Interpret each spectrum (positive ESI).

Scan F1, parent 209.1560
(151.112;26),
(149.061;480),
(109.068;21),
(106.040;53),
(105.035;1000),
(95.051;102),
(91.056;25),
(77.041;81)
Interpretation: Composition C13H21O2+; not identified further. Confidence 0.99. Retention 256 s.
Peak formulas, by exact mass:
- 95.051 C6H7O+ (loss of C7H14O)
- 105.035 C7H5O+ (loss of C6H16O)

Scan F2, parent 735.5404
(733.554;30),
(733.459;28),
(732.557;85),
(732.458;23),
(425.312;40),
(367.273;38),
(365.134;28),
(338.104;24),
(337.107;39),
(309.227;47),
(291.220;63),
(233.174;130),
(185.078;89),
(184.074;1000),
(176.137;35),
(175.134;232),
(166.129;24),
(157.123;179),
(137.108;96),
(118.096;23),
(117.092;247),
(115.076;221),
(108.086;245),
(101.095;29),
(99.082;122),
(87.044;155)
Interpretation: Composition C42H76N2O6P+; not identified further. Confidence 0.90. Retention 569 s.
Peak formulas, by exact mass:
- 87.044 C4H7O2+
- 99.082 C6H11O+
- 115.076 C6H11O2+
- 117.092 C6H13O2+
- 137.108 C8H13N2+
- 157.123 C9H17O2+
- 175.134 C9H19O3+
- 184.074 C5H15NO4P+

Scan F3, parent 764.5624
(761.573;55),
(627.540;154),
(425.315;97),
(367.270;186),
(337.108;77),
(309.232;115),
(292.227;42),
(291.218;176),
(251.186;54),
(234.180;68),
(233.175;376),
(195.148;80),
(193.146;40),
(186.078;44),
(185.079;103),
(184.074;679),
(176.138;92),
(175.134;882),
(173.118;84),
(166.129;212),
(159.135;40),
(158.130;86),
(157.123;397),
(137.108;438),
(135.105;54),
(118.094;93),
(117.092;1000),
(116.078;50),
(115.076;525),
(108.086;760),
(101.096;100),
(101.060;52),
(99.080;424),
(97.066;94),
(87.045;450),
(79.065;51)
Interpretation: ether phosphatidylcholine; PC O-36:6; C44H78NO7P; [M+H]+. Retention 579 s.
Peak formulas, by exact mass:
- 87.045 C4H7O2+
- 97.066 C6H9O+
- 99.080 C6H11O+
- 101.060 C5H9O2+
- 101.096 C6H13O+
- 115.076 C6H11O2+
- 117.092 C6H13O2+
- 157.123 C9H17O2+
- 173.118 C9H17O3+
- 175.134 C9H19O3+
- 184.074 C5H15NO4P+
- 193.146 C9H21O4+
- 233.175 C12H25O4+
- 627.540 C41H71O4+ (loss of C3H8NO3P)

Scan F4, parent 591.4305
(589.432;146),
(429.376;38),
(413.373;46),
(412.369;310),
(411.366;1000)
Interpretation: C35H59O7+; most likely C35H58O7 as [M+H]+. No structure assigned. Confidence 0.95. Retention 480 s.
Structure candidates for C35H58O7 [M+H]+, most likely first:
- CCC(CCC(C)C1CCC2C3C(=O)C=C4CC(OC5OC(CO)C(O)C(O)C5O)CCC4(C)C3CCC12C)C(C)C 0.47
- not listed 0.53
Peak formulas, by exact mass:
- 411.366 C29H47O+ (loss of C6H12O6)

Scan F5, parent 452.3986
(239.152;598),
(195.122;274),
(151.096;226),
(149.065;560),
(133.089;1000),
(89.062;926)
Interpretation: Composition C24H54NO6+; not identified further. Class: Organooxygen compounds. Confidence 0.97. Retention 476 s.
Peak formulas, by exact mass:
- 151.096 C6H15O4+
- 195.122 C8H19O5+
- 239.152 C10H23O6+

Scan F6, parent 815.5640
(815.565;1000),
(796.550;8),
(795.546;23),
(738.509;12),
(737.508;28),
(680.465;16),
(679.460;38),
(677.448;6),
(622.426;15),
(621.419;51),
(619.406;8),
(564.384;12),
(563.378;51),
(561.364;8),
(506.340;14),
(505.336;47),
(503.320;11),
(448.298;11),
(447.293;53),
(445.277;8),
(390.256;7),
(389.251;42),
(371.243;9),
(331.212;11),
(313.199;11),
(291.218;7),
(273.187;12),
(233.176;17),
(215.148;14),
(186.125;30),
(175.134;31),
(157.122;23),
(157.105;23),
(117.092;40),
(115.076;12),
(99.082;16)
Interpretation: Composition C46H81NaO8P+; not identified further. Another ion of the same compound would help confirm this. Confidence 0.90. Retention 593 s.
Peak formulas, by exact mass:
- 99.082 C6H11O+
- 115.076 C6H11O2+
- 117.092 C6H13O2+
- 157.122 C9H17O2+
- 175.134 C9H19O3+
- 233.176 C12H25O4+
- 291.218 C15H31O5+
- 561.364 C29H54O8P+
- 677.448 C37H67NaO7P+ (loss of C9H14O)
- 737.508 C40H75NaO8P+ (loss of C6H6)
- 815.565 C46H81NaO8P+ precursor

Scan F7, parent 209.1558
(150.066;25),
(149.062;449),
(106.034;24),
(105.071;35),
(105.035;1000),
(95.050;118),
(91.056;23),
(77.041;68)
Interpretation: Composition C13H21O2+; not identified further. Confidence 0.99. Retention 254 s.
Peak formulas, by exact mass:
- 77.041 C6H5+ (loss of C7H16O2)
- 95.050 C6H7O+ (loss of C7H14O)
- 105.035 C7H5O+ (loss of C6H16O)

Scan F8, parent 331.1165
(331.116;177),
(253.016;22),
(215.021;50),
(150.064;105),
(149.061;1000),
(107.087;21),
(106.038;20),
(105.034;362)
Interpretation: C18H19O6+; most likely C18H18O6 as [M+H]+. No structure assigned. Class: Benzene and substituted derivatives. Confidence 0.93. Retention 286 s.
Structure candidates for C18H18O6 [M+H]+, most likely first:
- O=C(OCCOOCCOC(=O)c1ccccc1)c1ccccc1 (in silico) 0.11
- O=C(OCCOCCOC(=O)c1ccccc1O)c1ccccc1 (in silico) 0.04
- not listed 0.85
Peak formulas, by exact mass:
- 105.034 C7H5O+
- 149.061 C9H9O2+ (loss of C9H10O4)
- 331.116 C18H19O6+ precursor

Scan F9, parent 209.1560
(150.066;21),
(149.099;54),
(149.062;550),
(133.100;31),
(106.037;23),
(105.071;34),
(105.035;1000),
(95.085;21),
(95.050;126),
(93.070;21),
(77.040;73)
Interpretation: Composition C13H21O2+; not identified further. Confidence 0.99. Retention 246 s.
Peak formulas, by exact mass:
- 77.040 C6H5+ (loss of C7H16O2)
- 95.050 C6H7O+ (loss of C7H14O)
- 105.035 C7H5O+ (loss of C6H16O)

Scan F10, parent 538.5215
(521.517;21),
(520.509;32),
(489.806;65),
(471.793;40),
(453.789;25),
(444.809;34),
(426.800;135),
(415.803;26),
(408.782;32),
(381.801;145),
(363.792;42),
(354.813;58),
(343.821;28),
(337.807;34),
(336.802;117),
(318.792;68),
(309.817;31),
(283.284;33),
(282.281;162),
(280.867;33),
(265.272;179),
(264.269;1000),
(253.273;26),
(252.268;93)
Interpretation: Lipid: Cer 18:1;O2/16:0 (C34H67NO3, [M+H]+). Retention 652 s.
Peak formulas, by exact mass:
- 252.268 C17H34N+
- 264.269 C18H34N+
- 282.281 C18H36NO+

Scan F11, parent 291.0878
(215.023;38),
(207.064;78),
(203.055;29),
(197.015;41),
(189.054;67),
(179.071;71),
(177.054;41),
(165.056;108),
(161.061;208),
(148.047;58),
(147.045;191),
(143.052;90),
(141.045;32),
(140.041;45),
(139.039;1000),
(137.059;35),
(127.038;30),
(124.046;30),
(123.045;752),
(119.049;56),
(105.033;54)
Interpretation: C15H14O6, seen as [M+H]+. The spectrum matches epicatechin, Oc1cc(O)c2c(c1)OC(c1ccc(O)c(O)c1)C(O)C2 (MSI level 2). Ambiguous: 3`,4,4`,5,7-Pentahydroxyflavan (Oc1cc(O)c2c(c1)OC(c1ccc(O)c(O)c1)CC2O) fits too. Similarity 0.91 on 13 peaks. Retention 92 s.
Peak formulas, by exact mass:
- 119.049 C8H7O+ (loss of C7H8O5)
- 123.045 C7H7O2+ (loss of C8H8O4)
- 139.039 C7H7O3+ (loss of C8H8O3)
- 147.045 C9H7O2+ (loss of C6H8O4)
- 161.061 C10H9O2+ (loss of C5H6O4)
- 165.056 C9H9O3+ (loss of C6H6O3)
- 177.054 C10H9O3+ (loss of C5H6O3)
- 179.071 C10H11O3+ (loss of C5H4O3)
- 189.054 C11H9O3+ (loss of C4H6O3)

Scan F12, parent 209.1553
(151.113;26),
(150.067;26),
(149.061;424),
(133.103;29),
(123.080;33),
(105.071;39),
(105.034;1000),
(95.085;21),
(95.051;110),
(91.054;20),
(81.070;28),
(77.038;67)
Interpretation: Composition C13H21O2+; not identified further. Confidence 1.00. Retention 283 s.
Peak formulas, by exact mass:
- 77.038 C6H5+ (loss of C7H16O2)
- 95.051 C6H7O+ (loss of C7H14O)
- 105.034 C7H5O+ (loss of C6H16O)

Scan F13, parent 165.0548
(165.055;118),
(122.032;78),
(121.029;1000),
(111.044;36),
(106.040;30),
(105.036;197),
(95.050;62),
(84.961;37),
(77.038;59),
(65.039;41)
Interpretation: Composition C9H9O3+; not identified further. Confidence 0.99. Retention 308 s.
Peak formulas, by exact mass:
- 65.039 C5H5+ (loss of C4H4O3)
- 77.038 C6H5+ (loss of C3H4O3)
- 95.050 C6H7O+ (loss of C3H2O2)
- 105.036 C7H5O+ (loss of C2H4O2)
- 121.029 C7H5O2+ (loss of C2H4O)
- 165.055 C9H9O3+ precursor

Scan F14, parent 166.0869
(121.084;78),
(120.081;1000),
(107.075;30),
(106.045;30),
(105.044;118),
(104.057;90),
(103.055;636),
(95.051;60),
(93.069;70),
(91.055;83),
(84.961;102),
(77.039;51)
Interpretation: Putatively Phenylalanine (C9H11NO2, [M+H]+): NC(Cc1ccccc1)C(=O)O. (Organic acids and derivatives > Carboxylic acids and derivatives). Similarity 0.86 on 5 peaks. Retention 32 s.
Peak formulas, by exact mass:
- 91.055 C7H7+ benzyl/tropylium
- 93.069 C7H9+ (piece *Cc1ccccc1)
- 95.051 C6H7O+ (loss of C3H5NO)
- 103.055 C8H7+ (loss of CH5NO2)
- 120.081 C8H10N+ phenylalanine immonium

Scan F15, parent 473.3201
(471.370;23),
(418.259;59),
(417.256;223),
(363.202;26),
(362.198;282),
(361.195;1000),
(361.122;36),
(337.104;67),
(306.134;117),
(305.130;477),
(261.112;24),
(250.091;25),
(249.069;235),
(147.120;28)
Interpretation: C29H46O3P+; most likely C29H45O3P as [M+H]+. No structure assigned. Class: Benzene and substituted derivatives. Confidence 0.94. Retention 559 s.
Structure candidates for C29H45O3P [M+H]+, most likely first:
- CC(C)(C)c1ccc(OP(C)(=O)Oc2ccc(C(C)(C)C)cc2C(C)(C)C)c(C(C)(C)C)c1 0.25
- bis(2,4-ditert-butylphenyl) methyl phosphite, COP(Oc1ccc(C(C)(C)C)cc1C(C)(C)C)Oc1ccc(C(C)(C)C)cc1C(C)(C)C 0.14
- Cc1cc(C(C)(C)C)c(OP(O)Oc2ccc(C(C)(C)C)cc2C(C)(C)C)c(C(C)(C)C)c1 0.11
- not listed 0.50
Peak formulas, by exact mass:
- 305.130 C17H22O3P+ (loss of C12H24)
- 361.195 C21H30O3P+ (loss of C8H16)
- 417.256 C25H38O3P+ (loss of C4H8)

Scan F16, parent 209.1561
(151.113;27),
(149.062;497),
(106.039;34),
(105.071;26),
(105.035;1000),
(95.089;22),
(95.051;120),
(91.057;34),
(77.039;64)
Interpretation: Composition C13H21O2+; not identified further. Confidence 0.99. Retention 243 s.
Peak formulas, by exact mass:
- 77.039 C6H5+ (loss of C7H16O2)
- 95.051 C6H7O+ (loss of C7H14O)
- 105.035 C7H5O+ (loss of C6H16O)

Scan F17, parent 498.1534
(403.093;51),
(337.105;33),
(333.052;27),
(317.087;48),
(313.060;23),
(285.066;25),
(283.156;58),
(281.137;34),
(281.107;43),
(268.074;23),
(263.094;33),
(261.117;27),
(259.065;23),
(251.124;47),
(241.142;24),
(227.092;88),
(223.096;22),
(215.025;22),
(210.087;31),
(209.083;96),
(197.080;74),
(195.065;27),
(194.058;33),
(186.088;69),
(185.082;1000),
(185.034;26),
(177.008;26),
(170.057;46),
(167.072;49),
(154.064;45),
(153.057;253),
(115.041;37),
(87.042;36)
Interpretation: Composition C19H29N3NaO9S+; not identified further. Another ion of the same compound would help confirm this. Confidence 0.91. Retention 151 s.
Peak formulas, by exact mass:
- 153.057 C8H9O3+
- 167.072 C9H11O3+

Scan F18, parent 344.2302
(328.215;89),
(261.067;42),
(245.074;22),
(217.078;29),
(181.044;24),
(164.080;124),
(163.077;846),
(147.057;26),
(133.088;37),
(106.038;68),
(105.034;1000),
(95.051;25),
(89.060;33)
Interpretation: Best structure, with high confidence: heptaethylene glycol, OCCOCCOCCOCCOCCOCCOCCO (C14H30O8, [M+NH4]+). Confidence 0.92. Retention 158 s.
Structure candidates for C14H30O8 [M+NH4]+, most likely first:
- heptaethylene glycol, OCCOCCOCCOCCOCCOCCOCCO 0.92
- not listed 0.08
Peak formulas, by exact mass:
- 105.034 C7H5O+
- 163.077 C10H11O2+ (loss of C4H23NO6)

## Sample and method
Species: Homo sapiens
Instrument: maXis
Preparation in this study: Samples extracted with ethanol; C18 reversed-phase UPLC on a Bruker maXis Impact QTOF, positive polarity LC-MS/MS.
Method: C18 RP-UPLC maXis Impact positive mode
Clinical group: healthy late preterm infant
Material: oral cavity swab
Repository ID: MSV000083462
